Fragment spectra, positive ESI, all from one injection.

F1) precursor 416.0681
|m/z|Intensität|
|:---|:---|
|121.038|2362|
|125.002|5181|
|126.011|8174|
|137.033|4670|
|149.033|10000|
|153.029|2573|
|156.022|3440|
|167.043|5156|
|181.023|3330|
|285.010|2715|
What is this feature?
Likely formula C14H17N5O6S2 ([M+H]+, ion C14H18N5O6S2+). (p = 0.95). Retention 2.9 min.
Structure candidates for C14H17N5O6S2 [M+H]+, most likely first: 6% CON=C(C(=O)NC(C(=O)O)C1NC(C(=O)O)=C(C)CS1)c1csc(N)n1 (in silico); 5% CON=C(C(=O)NC1C(=O)N2C1SCC(CO)C2C(=O)O)c1csc(N)n1 (in silico); 4% CON=C(C(=O)NC(C(=O)OC)C1NC(C(=O)O)=CCS1)c1csc(N)n1; 3% CON=C(C(=O)NC(C(=O)O)C1NC2C(=O)OCC2CS1)c1csc(N)n1; 82% other
Peak assignments: 125.002: C4H3N3S+•; 126.011: C4H4N3S+; 137.033: C6H5N2O2+; 149.033: C7H5N2O2+; 153.029: C6H5N2O3+; 156.022: C5H6N3OS+; 181.023: C7H5N2O4+; 285.010: C9H9N4O3S2+

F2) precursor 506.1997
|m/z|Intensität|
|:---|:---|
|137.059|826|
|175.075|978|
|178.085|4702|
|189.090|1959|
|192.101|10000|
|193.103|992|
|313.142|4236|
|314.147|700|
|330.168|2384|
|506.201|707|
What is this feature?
Likely formula C25H31NO10 ([M+H]+, ion C25H32NO10+). Likely class: Isoquinolines and derivatives. (p = 0.97). Retention 2.7 min.
Peak assignments: 137.059: C8H9O2+; 178.085: C10H12NO2+; 189.090: C12H13O2+; 192.101: C11H14NO2+; 313.142: C19H21O4+; 330.168: C19H24NO4+; 506.201: C25H32NO10+ (precursor)

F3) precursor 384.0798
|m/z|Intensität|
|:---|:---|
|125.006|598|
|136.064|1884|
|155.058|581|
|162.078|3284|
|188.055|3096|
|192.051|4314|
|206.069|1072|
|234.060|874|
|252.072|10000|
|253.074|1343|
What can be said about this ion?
Best formula C16H15F2N3O4S as [M+H]+; not identified further. Retention 0.7 min.
Peak assignments: 206.069: C13H8N3+

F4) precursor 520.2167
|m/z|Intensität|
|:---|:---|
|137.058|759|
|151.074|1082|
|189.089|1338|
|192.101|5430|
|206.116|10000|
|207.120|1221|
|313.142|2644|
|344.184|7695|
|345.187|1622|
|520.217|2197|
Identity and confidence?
Likely formula C26H33NO10 ([M+H]+, ion C26H34NO10+). Likely class: Isoquinolines and derivatives. (p = 0.98). Retention 2.6 min.
Peak assignments: 137.058: C8H9O2+; 151.074: C9H11O2+; 189.089: C12H13O2+; 192.101: C11H14NO2+; 206.116: C12H16NO2+; 313.142: C19H21O4+; 344.184: C20H26NO4+; 520.217: C26H34NO10+ (precursor)

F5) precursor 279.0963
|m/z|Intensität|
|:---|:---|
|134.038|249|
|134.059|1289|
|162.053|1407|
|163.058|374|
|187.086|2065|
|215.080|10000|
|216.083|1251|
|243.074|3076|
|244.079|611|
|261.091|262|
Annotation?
Likely formula C13H14N2O5 ([M+H]+, ion C13H15N2O5+). (p = 0.84). Retention 2.3 min.
Peak assignments: 134.059: C8H8NO+; 162.053: C9H8NO2+; 187.086: C11H11N2O+; 215.080: C12H11N2O2+; 243.074: C13H11N2O3+

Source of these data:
Organism: Homo sapiens
MS platform: maXis
Sample: material: plasma
Study: S aureus infection biomarkers
MassIVE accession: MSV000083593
